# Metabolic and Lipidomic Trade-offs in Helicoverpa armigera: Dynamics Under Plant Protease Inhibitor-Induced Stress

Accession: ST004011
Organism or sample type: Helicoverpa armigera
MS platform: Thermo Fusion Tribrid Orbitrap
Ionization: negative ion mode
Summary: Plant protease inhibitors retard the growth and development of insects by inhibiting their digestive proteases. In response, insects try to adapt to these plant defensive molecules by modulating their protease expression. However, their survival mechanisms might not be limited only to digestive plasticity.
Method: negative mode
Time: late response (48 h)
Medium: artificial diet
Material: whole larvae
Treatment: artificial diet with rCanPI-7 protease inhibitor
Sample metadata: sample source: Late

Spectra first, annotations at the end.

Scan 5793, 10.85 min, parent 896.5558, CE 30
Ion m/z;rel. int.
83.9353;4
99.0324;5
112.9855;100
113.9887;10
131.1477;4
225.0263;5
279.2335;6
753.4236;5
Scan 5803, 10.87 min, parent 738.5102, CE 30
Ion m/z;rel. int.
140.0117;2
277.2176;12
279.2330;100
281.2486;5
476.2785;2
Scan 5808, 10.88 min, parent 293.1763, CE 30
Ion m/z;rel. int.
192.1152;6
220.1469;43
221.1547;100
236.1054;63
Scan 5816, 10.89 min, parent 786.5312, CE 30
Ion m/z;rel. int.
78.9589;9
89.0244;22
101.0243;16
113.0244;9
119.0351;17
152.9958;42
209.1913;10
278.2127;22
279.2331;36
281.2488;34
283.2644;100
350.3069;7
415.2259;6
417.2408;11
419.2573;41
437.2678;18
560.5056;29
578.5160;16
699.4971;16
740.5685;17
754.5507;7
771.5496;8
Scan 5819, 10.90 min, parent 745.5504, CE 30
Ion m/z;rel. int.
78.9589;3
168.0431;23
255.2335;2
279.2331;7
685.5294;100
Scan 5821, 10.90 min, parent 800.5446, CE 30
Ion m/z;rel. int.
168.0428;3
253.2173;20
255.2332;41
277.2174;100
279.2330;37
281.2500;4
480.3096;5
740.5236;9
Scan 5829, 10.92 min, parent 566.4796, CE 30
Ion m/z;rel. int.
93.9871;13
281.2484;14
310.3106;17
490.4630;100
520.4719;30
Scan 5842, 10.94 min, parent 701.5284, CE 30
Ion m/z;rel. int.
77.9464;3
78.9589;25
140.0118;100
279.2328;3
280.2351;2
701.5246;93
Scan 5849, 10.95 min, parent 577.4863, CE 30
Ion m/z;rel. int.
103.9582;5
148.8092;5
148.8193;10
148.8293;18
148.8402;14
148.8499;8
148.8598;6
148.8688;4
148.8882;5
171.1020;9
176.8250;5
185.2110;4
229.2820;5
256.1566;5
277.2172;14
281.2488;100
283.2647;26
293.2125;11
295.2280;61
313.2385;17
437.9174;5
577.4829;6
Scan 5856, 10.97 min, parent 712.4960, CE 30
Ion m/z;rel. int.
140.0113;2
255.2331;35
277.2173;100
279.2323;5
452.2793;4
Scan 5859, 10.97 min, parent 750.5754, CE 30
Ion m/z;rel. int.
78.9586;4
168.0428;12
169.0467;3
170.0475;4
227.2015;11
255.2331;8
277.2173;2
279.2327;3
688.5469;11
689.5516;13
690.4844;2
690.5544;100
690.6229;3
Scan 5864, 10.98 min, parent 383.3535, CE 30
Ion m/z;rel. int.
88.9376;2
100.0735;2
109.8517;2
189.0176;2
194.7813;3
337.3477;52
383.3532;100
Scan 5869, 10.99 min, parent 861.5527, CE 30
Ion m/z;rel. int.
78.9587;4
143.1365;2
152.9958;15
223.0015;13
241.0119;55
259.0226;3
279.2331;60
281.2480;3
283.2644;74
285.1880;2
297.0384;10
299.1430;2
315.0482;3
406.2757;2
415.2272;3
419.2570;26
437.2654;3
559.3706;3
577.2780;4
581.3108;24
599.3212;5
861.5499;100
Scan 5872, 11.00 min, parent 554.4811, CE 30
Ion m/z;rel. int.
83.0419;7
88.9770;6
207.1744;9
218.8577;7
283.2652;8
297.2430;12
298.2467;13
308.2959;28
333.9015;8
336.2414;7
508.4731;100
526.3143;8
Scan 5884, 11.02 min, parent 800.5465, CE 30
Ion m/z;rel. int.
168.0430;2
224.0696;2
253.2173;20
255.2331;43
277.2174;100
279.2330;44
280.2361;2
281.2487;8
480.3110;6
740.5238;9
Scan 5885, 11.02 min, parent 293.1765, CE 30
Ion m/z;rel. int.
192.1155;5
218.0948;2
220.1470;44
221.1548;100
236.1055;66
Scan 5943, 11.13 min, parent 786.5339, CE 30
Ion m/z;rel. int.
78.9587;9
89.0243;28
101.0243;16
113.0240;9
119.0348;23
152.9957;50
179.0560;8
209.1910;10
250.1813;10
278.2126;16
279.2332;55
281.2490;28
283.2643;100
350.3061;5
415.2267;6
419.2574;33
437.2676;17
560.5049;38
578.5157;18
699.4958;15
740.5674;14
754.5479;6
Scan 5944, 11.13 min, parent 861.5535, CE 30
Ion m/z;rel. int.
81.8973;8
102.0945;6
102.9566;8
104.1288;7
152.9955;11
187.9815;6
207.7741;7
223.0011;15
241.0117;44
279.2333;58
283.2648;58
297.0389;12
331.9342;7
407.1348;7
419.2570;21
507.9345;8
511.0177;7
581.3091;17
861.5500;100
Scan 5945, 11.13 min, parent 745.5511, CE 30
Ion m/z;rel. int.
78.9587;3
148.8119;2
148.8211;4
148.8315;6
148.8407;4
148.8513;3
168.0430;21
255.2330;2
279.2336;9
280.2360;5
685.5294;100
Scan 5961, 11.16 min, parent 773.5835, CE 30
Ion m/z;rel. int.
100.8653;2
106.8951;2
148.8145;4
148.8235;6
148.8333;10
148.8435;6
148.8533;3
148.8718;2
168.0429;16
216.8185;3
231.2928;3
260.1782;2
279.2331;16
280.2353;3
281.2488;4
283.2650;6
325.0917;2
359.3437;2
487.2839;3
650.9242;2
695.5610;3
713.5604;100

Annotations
5793 (896.5558): No annotation.
5803 (738.5102): Lipid: PE 18:2_18:2 (C41H74NO8P, [M-H]-). Double-bond positions are not determined.
Annotated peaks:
281.2486: C18H33O2-
279.2330: C18H31O2-
277.2176: C18H29O2-
5808 (293.1763): C17H25O4-; most likely C17H26O4 as [M-H]-. No structure assigned.
Annotated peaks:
236.1054: C13H16O4-•
221.1547: C14H21O2- (loss of C3H4O2)
220.1469: C14H20O2-•
Chance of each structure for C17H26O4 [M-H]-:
CC(C)(C)C1=CC(O)(CCC(=O)O)C=C(C(C)(C)C)C1=O (0.36)
CCOC(=O)C1=CC(O)(C(C)(C)C)C(=O)C(C(C)(C)C)=C1 (0.04)
(3,5-ditert-butyl-4-hydroxyphenyl) 3-hydroxypropanoate, CC(C)(C)c1cc(OC(=O)CCO)cc(C(C)(C)C)c1O (0.04)
other (0.56)
5816 (786.5312): Level 3: PS 36:2 | C42H78NO10P | [M-H]-.
Annotated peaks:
699.4971: C39H72O8P- (loss of C3H5NO2)
578.5160: C36H68NO4-
560.5056: C36H66NO3-
437.2678: C21H42O7P-
350.3069: C22H40NO2-
283.2644: C18H35O2-
281.2488: C18H33O2-
279.2331: C18H31O2-
278.2127: C17H28NO2-
209.1913: C14H25O-
152.9958: C3H6O5P-
119.0351: C4H7O4-
113.0244: C5H5O3-
101.0243: C4H5O3-
89.0244: C3H5O3-
78.9589: O3P-
5819 (745.5504): Lipid: SM 34:2;O2 (C39H77N2O6P, [M+HCOO]-). Only the total of carbons and double bonds is known.
Annotated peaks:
685.5294: C38H74N2O6P- (loss of C2H4O2)
279.2331: C18H31O2-
168.0431: C4H11NO4P-
5821 (800.5446): phosphatidylcholine; PC 34:3; C42H78NO8P; [M+HCOO]-.
Annotated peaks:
740.5236: C41H75NO8P- (loss of C2H4O2)
480.3096: C23H47NO7P-
279.2330: C18H31O2-
277.2174: C18H29O2-
255.2332: C16H31O2-
253.2173: C16H29O2-
5829 (566.4796): Ion formula C34H64NO5-; adduct and structure open.
Annotated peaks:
520.4719: C33H62NO3- (loss of CH2O2)
490.4630: C32H60NO2- (loss of C2H4O3)
310.3106: C20H40NO-
281.2484: C18H33O2-
5842 (701.5284): No confident match or formula.
5849 (577.4863): Ion formula C36H65O5-; adduct and structure open. Class: Fatty Acyls.
Annotated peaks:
577.4829: C36H65O5- precursor
313.2385: C18H33O4-
295.2280: C18H31O3-
293.2125: C18H29O3-
283.2647: C18H35O2-
281.2488: C18H33O2-
277.2172: C18H29O2-
171.1020: C9H15O3-
5856 (712.4960): Head-group and chain ions give phosphatidylethanolamine: PE 16:0_18:3, C39H72NO8P, [M-H]-.
Annotated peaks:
279.2323: C18H31O2-
277.2173: C18H29O2-
255.2331: C16H31O2-
5859 (750.5754): Unknown.
5864 (383.3535): Ion formula C24H47O3-; adduct and structure open. Class: Fatty Acyls.
Annotated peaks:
383.3532: C24H47O3- precursor
337.3477: C23H45O- (loss of CH2O2)
5869 (861.5527): Head-group and chain ions give phosphatidylinositol: PI 18:0_18:2, C45H83O13P, [M-H]-. Double-bond positions are not determined.
Annotated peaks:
861.5499: C45H82O13P- precursor
599.3212: C27H52O12P-
581.3108: C27H50O11P-
577.2780: C27H46O11P-
315.0482: C9H16O10P-
297.0384: C9H14O9P-
283.2644: C18H35O2-
281.2480: C18H33O2-
279.2331: C18H31O2-
259.0226: C6H12O9P-
241.0119: C6H10O8P-
223.0015: C6H8O7P-
152.9958: C3H6O5P-
78.9587: O3P-
5872 (554.4811): Ion formula C33H64NO5-; adduct and structure open. Class: Sphingolipids.
Annotated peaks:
508.4731: C32H62NO3- (loss of CH2O2)
308.2959: C20H38NO-
297.2430: C18H33O3-
283.2652: C18H35O2-
207.1744: C14H23O-
5884 (800.5465): Lipid: PC 34:3 (C42H78NO8P, [M+HCOO]-). Only the total of carbons and double bonds is known.
Annotated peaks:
740.5238: C41H75NO8P- (loss of C2H4O2)
480.3110: C23H47NO7P-
281.2487: C18H33O2-
279.2330: C18H31O2-
277.2174: C18H29O2-
255.2331: C16H31O2-
253.2173: C16H29O2-
5885 (293.1765): C17H25O4-; most likely C17H26O4 as [M-H]-. No structure assigned.
Annotated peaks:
236.1055: C13H16O4-•
221.1548: C14H21O2- (loss of C3H4O2)
220.1470: C14H20O2-•
Chance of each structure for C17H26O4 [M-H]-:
CC(C)(C)C1=CC(O)(CCC(=O)O)C=C(C(C)(C)C)C1=O (0.36)
CCOC(=O)C1=CC(O)(C(C)(C)C)C(=O)C(C(C)(C)C)=C1 (0.04)
(3,5-ditert-butyl-4-hydroxyphenyl) 3-hydroxypropanoate, CC(C)(C)c1cc(OC(=O)CCO)cc(C(C)(C)C)c1O (0.04)
other (0.56)
5943 (786.5339): Ion formula C42H77NO10P-; adduct and structure open. Class: Glycerophospholipids.
Annotated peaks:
699.4958: C39H72O8P- (loss of C3H5NO2)
578.5157: C36H68NO4-
560.5049: C36H66NO3-
437.2676: C21H42O7P-
350.3061: C22H40NO2-
283.2643: C18H35O2-
281.2490: C18H33O2-
279.2332: C18H31O2-
278.2126: C17H28NO2-
250.1813: C15H24NO2-
209.1910: C14H25O-
179.0560: C6H11O6-
152.9957: C3H6O5P-
119.0348: C4H7O4-
113.0240: C5H5O3-
101.0243: C4H5O3-
89.0243: C3H5O3-
78.9587: O3P-
5944 (861.5535): Fragments are those of a phosphatidylinositol. Mass fits PI 18:0_18:2, C45H83O13P, as [M-H]-. Double-bond positions are not determined.
Annotated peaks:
861.5500: C45H82O13P- precursor
581.3091: C27H50O11P-
283.2648: C18H35O2-
279.2333: C18H31O2-
241.0117: C6H10O8P-
223.0011: C6H8O7P-
152.9955: C3H6O5P-
5945 (745.5511): [M+HCOO]- of SM 34:2;O2, C39H77N2O6P (rule-based lipid annotation).
Annotated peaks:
685.5294: C38H74N2O6P- (loss of C2H4O2)
279.2336: C18H31O2-
168.0430: C4H11NO4P-
5961 (773.5835): SM 36:2;O2, C41H81N2O6P, [M+HCOO]-; sphingomyelin by its class-specific fragments.
Annotated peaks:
713.5604: C40H78N2O6P- (loss of C2H4O2)
283.2650: C18H35O2-
281.2488: C18H33O2-
279.2331: C18H31O2-
168.0429: C4H11NO4P-
